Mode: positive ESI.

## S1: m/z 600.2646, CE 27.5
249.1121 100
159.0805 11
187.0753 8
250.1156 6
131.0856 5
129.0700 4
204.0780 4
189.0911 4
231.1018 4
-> Ion C28H42NO13+, likely [M+NH4]+ of C28H38O13; structure open. Estimated probability 1.00.
Candidates for C28H38O13 [M+NH4]+, with the chance of each: 26% Lyoniresinol 9'-glucoside, COc1cc(C2c3c(cc(OC)c(O)c3OC)CC(CO)C2COC2OC(CO)C(O)C(O)C2O)cc(OC)c1O; 7% Lyoniresinol 9-glucoside, COc1cc(C2c3c(cc(OC)c(O)c3OC)CC(COC3OC(CO)C(O)C(O)C3O)C2CO)cc(OC)c1O; 67% none of these
Annotated peaks: 129.0700 C10H9+; 131.0856 C10H11+; 159.0805 C11H11O+; 187.0753 C12H11O2+; 249.1121 C14H17O4+

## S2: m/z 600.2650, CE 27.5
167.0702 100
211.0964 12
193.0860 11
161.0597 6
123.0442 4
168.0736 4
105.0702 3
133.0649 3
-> Ion C28H42NO13+, likely [M+NH4]+ of C28H38O13; structure open. Estimated probability 0.98.
Candidates for C28H38O13 [M+NH4]+, with the chance of each: 7% COc1cc(C=CCO)cc(OC)c1OC(CO)Cc1cc(OC)c(OC2OC(CO)C(O)C(O)C2O)c(OC)c1 (in silico); 4% COc1cc(CC(COC2OC(CO)C(O)C(O)C2O)Oc2c(OC)cc(C=CCO)cc2OC)cc(OC)c1O (in silico); 89% none of these
Annotated peaks: 161.0597 C10H9O2+; 167.0702 C9H11O3+; 193.0860 C11H13O3+; 211.0964 C11H15O4+

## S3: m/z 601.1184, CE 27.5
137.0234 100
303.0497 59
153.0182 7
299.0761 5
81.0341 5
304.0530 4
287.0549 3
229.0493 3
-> Ion formula C28H25O15+; adduct and structure open. Estimated probability 0.96.
Candidates for C28H24O15 [M+H]+, with the chance of each: 22% O=C(OCC1OC(Oc2cc3oc(-c4ccc(O)c(O)c4)cc(=O)c3c(O)c2O)C(O)C(O)C1O)c1ccc(O)c(O)c1; 78% none of these
Annotated peaks: 81.0341 C5H5O+; 137.0234 C7H5O3+; 153.0182 C7H5O4+; 299.0761 C13H15O8+; 303.0497 C15H11O7+

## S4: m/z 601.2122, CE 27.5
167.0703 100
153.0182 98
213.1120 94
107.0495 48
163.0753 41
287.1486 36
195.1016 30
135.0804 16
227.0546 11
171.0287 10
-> Ion formula C27H37O15+; adduct and structure open. Estimated probability 0.99.
Annotated peaks: 107.0495 C7H7O+; 135.0804 C9H11O+; 153.0182 C7H5O4+; 163.0753 C10H11O2+; 167.0703 C9H11O3+; 171.0287 C7H7O5+; 195.1016 C11H15O3+; 213.1120 C11H17O4+; 227.0546 C10H11O6+; 287.1486 C14H23O6+

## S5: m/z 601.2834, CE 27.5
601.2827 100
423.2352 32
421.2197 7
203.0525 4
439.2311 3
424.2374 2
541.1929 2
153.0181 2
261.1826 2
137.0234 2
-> Ion C27H46NaO13+, likely [M+Na]+ of C27H46O13; structure open. Estimated probability 0.95.
Annotated peaks: 137.0234 C7H5O3+; 153.0181 C7H5O4+; 203.0525 C6H12NaO6+; 261.1826 C15H26NaO2+; 421.2197 C21H34NaO7+ loss of C6H12O6; 423.2352 C21H36NaO7+ loss of C6H10O6; 439.2311 C21H36NaO8+ loss of C6H10O5; 601.2827 precursor

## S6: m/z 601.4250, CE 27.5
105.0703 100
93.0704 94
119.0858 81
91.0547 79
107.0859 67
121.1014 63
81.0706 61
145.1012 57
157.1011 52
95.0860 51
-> Ion formula C40H57O4+; adduct and structure open. Estimated probability 0.99.
Annotated peaks: 81.0706 C6H9+; 91.0547 C7H7+; 93.0704 C7H9+; 95.0860 C7H11+; 105.0703 C8H9+; 107.0859 C8H11+; 119.0858 C9H11+; 121.1014 C9H13+; 145.1012 C11H13+; 157.1011 C12H13+

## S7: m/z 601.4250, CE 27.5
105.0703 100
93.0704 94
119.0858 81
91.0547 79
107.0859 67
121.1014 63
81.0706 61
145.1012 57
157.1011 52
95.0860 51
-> Ion formula C40H57O4+; adduct and structure open. Estimated probability 0.99.
Annotated peaks: 81.0706 C6H9+; 91.0547 C7H7+; 93.0704 C7H9+; 95.0860 C7H11+; 105.0703 C8H9+; 107.0859 C8H11+; 119.0858 C9H11+; 121.1014 C9H13+; 145.1012 C11H13+; 157.1011 C12H13+

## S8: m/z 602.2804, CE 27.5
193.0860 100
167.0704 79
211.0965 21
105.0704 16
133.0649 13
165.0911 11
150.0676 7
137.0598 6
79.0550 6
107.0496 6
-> Ion C28H44NO13+, likely [M+NH4]+ of C28H40O13; structure open. Estimated probability 0.99.
Annotated peaks: 79.0550 C6H7+; 105.0704 C8H9+; 107.0496 C7H7O+; 133.0649 C9H9O+; 137.0598 C8H9O2+; 165.0911 C10H13O2+; 167.0704 C9H11O3+; 193.0860 C11H13O3+; 211.0965 C11H15O4+

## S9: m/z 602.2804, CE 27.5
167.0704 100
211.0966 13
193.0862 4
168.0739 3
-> Ion C28H44NO13+, likely [M+NH4]+ of C28H40O13; structure open. Estimated probability 1.00.
Candidates for C28H40O13 [M+NH4]+, with the chance of each: 14% COc1cc(CCCO)cc(OC)c1OC(CO)Cc1cc(OC)c(OC2OC(CO)C(O)C(O)C2O)c(OC)c1; 5% COc1cc(CC(COC2OC(CO)C(O)C(O)C2O)Oc2c(OC)cc(CCCO)cc2OC)cc(OC)c1O (in silico); 3% COc1cc(CC(CO)C(COC2OC(CO)C(O)C(O)C2O)Cc2cc(OC)c(O)c(OC)c2)cc(OC)c1O; 78% none of these
Annotated peaks: 167.0704 C9H11O3+; 211.0966 C11H15O4+

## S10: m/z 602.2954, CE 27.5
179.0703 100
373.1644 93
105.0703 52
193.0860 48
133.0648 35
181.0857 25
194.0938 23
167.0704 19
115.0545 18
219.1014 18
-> Ion C32H44NO10+, likely [M+NH4]+ of C32H40O10; structure open. Estimated probability 0.98.
Annotated peaks: 105.0703 C8H9+; 115.0545 C9H7+; 133.0648 C9H9O+; 167.0704 C9H11O3+; 179.0703 C10H11O3+; 181.0857 C10H13O3+; 193.0860 C11H13O3+; 194.0938 C11H14O3+•; 219.1014 C13H15O3+; 373.1644 C21H25O6+

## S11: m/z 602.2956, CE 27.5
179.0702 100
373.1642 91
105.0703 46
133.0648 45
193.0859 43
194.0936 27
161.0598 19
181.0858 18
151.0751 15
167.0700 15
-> Ion C32H44NO10+, likely [M+NH4]+ of C32H40O10; structure open. Estimated probability 0.98.
Annotated peaks: 105.0703 C8H9+; 133.0648 C9H9O+; 151.0751 C9H11O2+; 161.0598 C10H9O2+; 167.0700 C9H11O3+; 179.0702 C10H11O3+; 181.0858 C10H13O3+; 193.0859 C11H13O3+; 194.0936 C11H14O3+•; 373.1642 C21H25O6+

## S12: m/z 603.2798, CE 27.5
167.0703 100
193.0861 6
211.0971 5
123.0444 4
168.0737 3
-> Ion formula C32H43O11+; adduct and structure open. Class: Dibenzylbutane lignans. Estimated probability 0.96.
Annotated peaks: 123.0444 C7H7O2+; 167.0703 C9H11O3+; 193.0861 C11H13O3+; 211.0971 C11H15O4+

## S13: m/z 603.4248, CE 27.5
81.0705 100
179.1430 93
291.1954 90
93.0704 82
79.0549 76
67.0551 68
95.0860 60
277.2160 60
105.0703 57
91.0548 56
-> Ion formula C36H59O7+; adduct and structure open. Estimated probability 0.96.
Annotated peaks: 67.0551 C5H7+; 79.0549 C6H7+; 81.0705 C6H9+; 91.0548 C7H7+; 93.0704 C7H9+; 95.0860 C7H11+; 105.0703 C8H9+; 179.1430 C12H19O+; 277.2160 C18H29O2+; 291.1954 C18H27O3+

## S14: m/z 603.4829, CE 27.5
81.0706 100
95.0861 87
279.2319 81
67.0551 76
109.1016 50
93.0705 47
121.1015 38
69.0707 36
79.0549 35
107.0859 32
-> Ion C34H67O8+, likely [M+H]+ of C34H66O8; structure open. Estimated probability 0.90.
Annotated peaks: 67.0551 C5H7+; 69.0707 C5H9+; 79.0549 C6H7+; 81.0706 C6H9+; 93.0705 C7H9+; 95.0861 C7H11+; 107.0859 C8H11+; 109.1016 C8H13+; 121.1015 C9H13+; 279.2319 C18H31O2+

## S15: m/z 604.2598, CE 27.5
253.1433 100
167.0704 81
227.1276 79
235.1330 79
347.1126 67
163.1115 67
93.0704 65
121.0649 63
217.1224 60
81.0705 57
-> Ion formula C27H42NO14+; adduct and structure open. Estimated probability 0.94.
Annotated peaks: 81.0705 C6H9+; 93.0704 C7H9+; 121.0649 C8H9O+; 163.1115 C11H15O+; 167.0704 C9H11O3+; 217.1224 C14H17O2+; 227.1276 C12H19O4+; 235.1330 C14H19O3+; 253.1433 C14H21O4+

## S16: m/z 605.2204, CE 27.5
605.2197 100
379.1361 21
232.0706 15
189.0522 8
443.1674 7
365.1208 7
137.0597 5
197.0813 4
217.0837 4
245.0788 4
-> Ion C28H38NaO13+, likely [M+Na]+ of C28H38O13; structure open. Estimated probability 0.93.
Candidates for C28H38O13 [M+Na]+, with the chance of each: 16% COc1cc(C=CCO)cc(OC)c1OC(CO)Cc1cc(OC)c(OC2OC(CO)C(O)C(O)C2O)c(OC)c1 (in silico); 7% COc1cc(C=CCO)cc(OC)c1OC(C)C(O)c1cc(OC)c(OC2OC(CO)C(O)C(O)C2O)c(OC)c1; 77% none of these
Annotated peaks: 137.0597 C8H9O2+; 189.0522 C9H10NaO3+; 197.0813 C10H13O4+; 217.0837 C11H14NaO3+; 232.0706 C11H13NaO4+•; 245.0788 C12H14NaO4+; 365.1208 C16H22NaO8+; 379.1361 C17H24NaO8+; 443.1674 C22H28NaO8+ loss of C6H10O5; 605.2197 precursor

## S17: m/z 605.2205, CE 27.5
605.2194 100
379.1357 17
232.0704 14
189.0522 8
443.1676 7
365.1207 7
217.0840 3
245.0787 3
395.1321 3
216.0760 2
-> Ion C28H38NaO13+, likely [M+Na]+ of C28H38O13; structure open. Estimated probability 0.95.
Candidates for C28H38O13 [M+Na]+, with the chance of each: 16% COc1cc(C=CCO)cc(OC)c1OC(CO)Cc1cc(OC)c(OC2OC(CO)C(O)C(O)C2O)c(OC)c1 (in silico); 7% COc1cc(C=CCO)cc(OC)c1OC(C)C(O)c1cc(OC)c(OC2OC(CO)C(O)C(O)C2O)c(OC)c1; 77% none of these
Annotated peaks: 189.0522 C9H10NaO3+; 216.0760 C11H13NaO3+•; 217.0840 C11H14NaO3+; 232.0704 C11H13NaO4+•; 245.0787 C12H14NaO4+; 365.1207 C16H22NaO8+; 379.1357 C17H24NaO8+; 395.1321 C17H24NaO9+; 443.1676 C22H28NaO8+ loss of C6H10O5; 605.2194 precursor

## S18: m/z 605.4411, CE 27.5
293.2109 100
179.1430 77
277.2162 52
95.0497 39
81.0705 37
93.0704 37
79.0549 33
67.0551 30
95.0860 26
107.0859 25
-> Ion formula C36H61O7+; adduct and structure open. Estimated probability 0.93.
Annotated peaks: 67.0551 C5H7+; 79.0549 C6H7+; 81.0705 C6H9+; 93.0704 C7H9+; 95.0497 C6H7O+; 95.0860 C7H11+; 107.0859 C8H11+; 179.1430 C12H19O+; 277.2162 C18H29O2+; 293.2109 C18H29O3+

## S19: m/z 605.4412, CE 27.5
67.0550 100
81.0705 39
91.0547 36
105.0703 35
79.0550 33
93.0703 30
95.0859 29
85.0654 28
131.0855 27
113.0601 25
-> Ion formula C36H61O7+; adduct and structure open. Estimated probability 0.93.
Annotated peaks: 67.0550 C5H7+; 79.0550 C6H7+; 81.0705 C6H9+; 85.0654 C5H9O+; 91.0547 C7H7+; 93.0703 C7H9+; 95.0859 C7H11+; 105.0703 C8H9+; 113.0601 C6H9O2+; 131.0855 C10H11+

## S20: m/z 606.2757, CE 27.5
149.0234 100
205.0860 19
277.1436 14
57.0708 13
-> Ion C27H44NO14+, likely [M+NH4]+ of C27H40O14; structure open. Estimated probability 0.99.
Annotated peaks: 57.0708 C4H9+; 149.0234 C8H5O3+; 205.0860 C12H13O3+; 277.1436 C16H21O4+

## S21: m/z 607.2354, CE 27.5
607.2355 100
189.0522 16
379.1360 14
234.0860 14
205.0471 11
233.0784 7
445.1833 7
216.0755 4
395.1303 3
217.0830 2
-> Ion C28H40NaO13+, likely [M+Na]+ of C28H40O13; structure open. Estimated probability 0.93.
Candidates for C28H40O13 [M+Na]+, with the chance of each: 52% COc1cc(CCCO)cc(OC)c1OC(CO)Cc1cc(OC)c(OC2OC(CO)C(O)C(O)C2O)c(OC)c1; 48% none of these
Annotated peaks: 189.0522 C9H10NaO3+; 205.0471 C9H10NaO4+; 216.0755 C11H13NaO3+•; 217.0830 C11H14NaO3+; 233.0784 C11H14NaO4+; 234.0860 C11H15NaO4+•; 379.1360 C17H24NaO8+; 445.1833 C22H30NaO8+ loss of C6H10O5; 607.2355 precursor

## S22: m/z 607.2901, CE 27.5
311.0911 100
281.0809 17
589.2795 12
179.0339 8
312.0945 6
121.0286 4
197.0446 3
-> Precursor ion composition C35H43O9+; no structure assigned.
Annotated peaks: 179.0339 C9H7O4+; 281.0809 C17H13O4+; 311.0911 C18H15O5+; 589.2795 C35H41O8+ loss of H2O

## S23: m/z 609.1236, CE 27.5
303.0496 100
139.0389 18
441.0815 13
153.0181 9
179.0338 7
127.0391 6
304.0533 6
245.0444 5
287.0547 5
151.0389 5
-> Ion C30H25O14+, likely [M+H]+ of C30H24O14; structure open. Estimated probability 0.94.
Candidates for C30H24O14 [M+H]+, with the chance of each: 8% Oc1cc(O)c2c(c1)OC1(c3cc(O)c(O)c(O)c3)Oc3cc(O)c4c(c3C2C1O)OC(c1cc(O)c(O)c(O)c1)C(O)C4; 8% Oc1cc(O)c2c(c1)OC1(c3cc(O)c(O)c(O)c3)Oc3cc4c(c(O)c3C2C1O)CC(O)C(c1cc(O)c(O)c(O)c1)O4; 84% none of these
Annotated peaks: 127.0391 C6H7O3+; 139.0389 C7H7O3+; 151.0389 C8H7O3+; 153.0181 C7H5O4+; 179.0338 C9H7O4+; 245.0444 C13H9O5+; 287.0547 C15H11O6+; 303.0496 C15H11O7+; 441.0815 C22H17O10+ loss of C8H8O4

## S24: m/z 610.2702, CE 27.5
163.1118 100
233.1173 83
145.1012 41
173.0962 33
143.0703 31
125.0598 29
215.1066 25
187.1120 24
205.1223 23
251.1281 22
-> Ion formula C26H44NO15+; adduct and structure open. Estimated probability 1.00.
Annotated peaks: 125.0598 C7H9O2+; 143.0703 C7H11O3+; 145.1012 C11H13+; 163.1118 C11H15O+; 173.0962 C12H13O+; 187.1120 C13H15O+; 205.1223 C13H17O2+; 215.1066 C14H15O2+; 233.1173 C14H17O3+; 251.1281 C14H19O4+

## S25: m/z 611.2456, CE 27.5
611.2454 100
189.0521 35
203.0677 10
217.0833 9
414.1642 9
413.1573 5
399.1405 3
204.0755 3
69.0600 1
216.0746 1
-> Ion C31H40NaO11+, likely [M+Na]+ of C31H40O11; structure open. Estimated probability 0.95.
Annotated peaks: 189.0521 C9H10NaO3+; 203.0677 C10H12NaO3+; 217.0833 C11H14NaO3+; 399.1405 C20H24NaO7+; 413.1573 C21H26NaO7+ loss of C10H14O4; 414.1642 C21H27NaO7+•; 611.2454 precursor

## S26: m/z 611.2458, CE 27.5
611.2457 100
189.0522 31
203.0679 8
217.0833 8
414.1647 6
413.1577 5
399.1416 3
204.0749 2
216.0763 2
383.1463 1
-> Ion C31H40NaO11+, likely [M+Na]+ of C31H40O11; structure open. Estimated probability 0.95.
Annotated peaks: 189.0522 C9H10NaO3+; 203.0679 C10H12NaO3+; 217.0833 C11H14NaO3+; 383.1463 C20H24NaO6+; 399.1416 C20H24NaO7+; 413.1577 C21H26NaO7+ loss of C10H14O4; 414.1647 C21H27NaO7+•; 611.2457 precursor

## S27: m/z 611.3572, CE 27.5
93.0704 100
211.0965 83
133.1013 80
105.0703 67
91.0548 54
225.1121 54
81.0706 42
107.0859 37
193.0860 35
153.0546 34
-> Tentative composition C36H51O8+. Estimated probability 0.82.
Annotated peaks: 81.0706 C6H9+; 91.0548 C7H7+; 93.0704 C7H9+; 105.0703 C8H9+; 107.0859 C8H11+; 133.1013 C10H13+; 153.0546 C8H9O3+; 193.0860 C11H13O3+; 211.0965 C11H15O4+; 225.1121 C12H17O4+

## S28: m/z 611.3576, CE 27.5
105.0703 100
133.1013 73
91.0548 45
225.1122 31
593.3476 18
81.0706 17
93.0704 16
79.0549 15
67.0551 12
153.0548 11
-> Tentative composition C36H51O8+. Estimated probability 0.82.
Annotated peaks: 67.0551 C5H7+; 79.0549 C6H7+; 81.0706 C6H9+; 91.0548 C7H7+; 93.0704 C7H9+; 105.0703 C8H9+; 133.1013 C10H13+; 153.0548 C8H9O3+; 225.1122 C12H17O4+; 593.3476 C36H49O7+ loss of H2O

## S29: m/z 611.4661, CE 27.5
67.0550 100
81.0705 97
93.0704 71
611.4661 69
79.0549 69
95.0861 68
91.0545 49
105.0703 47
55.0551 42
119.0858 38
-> Ion formula C39H63O5+; adduct and structure open. Estimated probability 0.99.
Annotated peaks: 55.0551 C4H7+; 67.0550 C5H7+; 79.0549 C6H7+; 81.0705 C6H9+; 91.0545 C7H7+; 93.0704 C7H9+; 95.0861 C7H11+; 105.0703 C8H9+; 119.0858 C9H11+; 611.4661 precursor

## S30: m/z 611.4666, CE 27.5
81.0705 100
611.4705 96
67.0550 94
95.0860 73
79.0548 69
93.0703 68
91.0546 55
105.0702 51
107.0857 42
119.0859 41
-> Ion formula C39H63O5+; adduct and structure open. Estimated probability 0.99.
Annotated peaks: 67.0550 C5H7+; 79.0548 C6H7+; 81.0705 C6H9+; 91.0546 C7H7+; 93.0703 C7H9+; 95.0860 C7H11+; 105.0702 C8H9+; 107.0857 C8H11+; 119.0859 C9H11+; 611.4705 precursor

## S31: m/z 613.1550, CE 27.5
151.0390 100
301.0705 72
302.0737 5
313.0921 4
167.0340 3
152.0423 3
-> Ion formula C30H29O14+; adduct and structure open. Estimated probability 1.00.
Annotated peaks: 151.0390 C8H7O3+; 301.0705 C16H13O6+; 313.0921 C14H17O8+

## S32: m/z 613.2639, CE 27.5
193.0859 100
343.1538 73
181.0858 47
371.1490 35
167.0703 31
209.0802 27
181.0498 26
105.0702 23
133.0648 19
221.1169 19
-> Ion formula C33H41O11+; adduct and structure open. Estimated probability 0.96.
Annotated peaks: 105.0702 C8H9+; 133.0648 C9H9O+; 167.0703 C9H11O3+; 181.0498 C9H9O4+; 181.0858 C10H13O3+; 193.0859 C11H13O3+; 209.0802 C11H13O4+; 221.1169 C13H17O3+; 343.1538 C20H23O5+; 371.1490 C21H23O6+

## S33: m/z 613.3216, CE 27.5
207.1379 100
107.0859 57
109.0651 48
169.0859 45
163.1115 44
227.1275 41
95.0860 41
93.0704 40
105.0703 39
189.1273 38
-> Ion formula C31H49O12+; adduct and structure open. Estimated probability 0.96.
Annotated peaks: 93.0704 C7H9+; 95.0860 C7H11+; 105.0703 C8H9+; 107.0859 C8H11+; 109.0651 C7H9O+; 163.1115 C11H15O+; 169.0859 C9H13O3+; 189.1273 C13H17O+; 207.1379 C13H19O2+; 227.1275 C12H19O4+

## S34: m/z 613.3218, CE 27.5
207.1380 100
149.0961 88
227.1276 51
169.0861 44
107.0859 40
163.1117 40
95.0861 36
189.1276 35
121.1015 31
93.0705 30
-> Ion formula C31H49O12+; adduct and structure open. Estimated probability 0.96.
Annotated peaks: 93.0705 C7H9+; 95.0861 C7H11+; 107.0859 C8H11+; 121.1015 C9H13+; 149.0961 C10H13O+; 163.1117 C11H15O+; 169.0861 C9H13O3+; 189.1276 C13H17O+; 207.1380 C13H19O2+; 227.1276 C12H19O4+

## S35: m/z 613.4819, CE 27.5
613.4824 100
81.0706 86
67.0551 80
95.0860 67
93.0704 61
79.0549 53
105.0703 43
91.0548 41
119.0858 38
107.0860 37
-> Ion C39H65O5+, likely [M+H]+ of C39H64O5; structure open. Estimated probability 0.98.
Annotated peaks: 67.0551 C5H7+; 79.0549 C6H7+; 81.0706 C6H9+; 91.0548 C7H7+; 93.0704 C7H9+; 95.0860 C7H11+; 105.0703 C8H9+; 107.0860 C8H11+; 119.0858 C9H11+; 613.4824 precursor

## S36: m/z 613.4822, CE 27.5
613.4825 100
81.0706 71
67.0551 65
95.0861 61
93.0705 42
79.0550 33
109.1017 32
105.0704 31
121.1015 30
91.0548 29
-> Ion C39H65O5+, likely [M+H]+ of C39H64O5; structure open. Estimated probability 0.97.
Annotated peaks: 67.0551 C5H7+; 79.0550 C6H7+; 81.0706 C6H9+; 91.0548 C7H7+; 93.0705 C7H9+; 95.0861 C7H11+; 105.0704 C8H9+; 109.1017 C8H13+; 121.1015 C9H13+; 613.4825 precursor

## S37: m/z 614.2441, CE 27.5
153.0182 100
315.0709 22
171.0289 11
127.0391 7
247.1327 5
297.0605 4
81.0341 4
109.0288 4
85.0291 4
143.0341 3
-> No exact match. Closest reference: GG-DMC, COc1cc(C2OC3C(OC2CO)OC(COC(=O)c2cc(O)c(O)c(O)c2)C(O)C3O)cc(OC)c1O ([M+NH4]+ 558.1817), shifted by +56.0626 (+C4H8). 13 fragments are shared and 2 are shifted. So [M+NH4]+ of C28H36O14. The formula is firmer than the structure.
Annotated peaks: 81.0341 C5H5O+; 85.0291 C4H5O2+; 109.0288 C6H5O2+; 127.0391 C6H7O3+; 143.0341 C6H7O4+; 153.0182 C7H5O4+; 171.0289 C7H7O5+; 247.1327 C15H19O3+; 297.0605 C13H13O8+; 315.0709 C13H15O9+

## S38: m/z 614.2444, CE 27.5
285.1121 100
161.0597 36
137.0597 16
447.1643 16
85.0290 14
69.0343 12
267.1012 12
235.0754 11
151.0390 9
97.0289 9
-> Ion C28H40NO14+, likely [M+NH4]+ of C28H36O14; structure open. Estimated probability 0.99.
Annotated peaks: 69.0343 C4H5O+; 85.0290 C4H5O2+; 97.0289 C5H5O2+; 137.0597 C8H9O2+; 151.0390 C8H7O3+; 161.0597 C10H9O2+; 235.0754 C16H11O2+; 267.1012 C17H15O3+; 285.1121 C17H17O4+; 447.1643 C23H27O9+ loss of C5H13NO5

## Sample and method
Organism listed for the study: Callistemon rigidus
MS platform: Q Exactive
Project: Reference metabolome of Callistemon rigidus, several tissues, redundant spectra removed
